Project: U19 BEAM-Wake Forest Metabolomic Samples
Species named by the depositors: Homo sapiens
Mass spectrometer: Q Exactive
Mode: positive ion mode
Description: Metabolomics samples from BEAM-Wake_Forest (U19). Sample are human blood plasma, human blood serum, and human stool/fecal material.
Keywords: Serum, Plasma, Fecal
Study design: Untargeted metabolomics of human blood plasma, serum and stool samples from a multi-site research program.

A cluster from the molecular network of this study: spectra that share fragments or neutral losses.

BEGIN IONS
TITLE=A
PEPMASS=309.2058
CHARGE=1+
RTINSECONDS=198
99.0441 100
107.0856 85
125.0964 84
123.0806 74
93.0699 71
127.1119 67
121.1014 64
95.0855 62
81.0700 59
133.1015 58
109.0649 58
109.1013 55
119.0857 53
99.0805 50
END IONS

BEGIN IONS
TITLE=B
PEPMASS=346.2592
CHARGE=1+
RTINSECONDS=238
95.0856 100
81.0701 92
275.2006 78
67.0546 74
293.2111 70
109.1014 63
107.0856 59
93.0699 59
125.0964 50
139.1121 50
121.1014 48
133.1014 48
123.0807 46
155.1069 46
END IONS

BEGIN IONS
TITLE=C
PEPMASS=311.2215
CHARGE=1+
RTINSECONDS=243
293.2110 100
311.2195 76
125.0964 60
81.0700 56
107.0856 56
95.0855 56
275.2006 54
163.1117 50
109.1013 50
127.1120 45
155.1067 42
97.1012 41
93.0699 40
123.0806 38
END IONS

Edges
B = C +H5NO (35.0377)
C = A +H2 (2.0157)

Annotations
C: Level 3: C18H32O5 | [M+H-H2O]+ | FA 18:2;O3 or isomer. The places of the oxygens and of any double bond are not determined.
B: The ion is C18H36NO5+. (p = 1.00)
A: The ion is C18H29O4+.
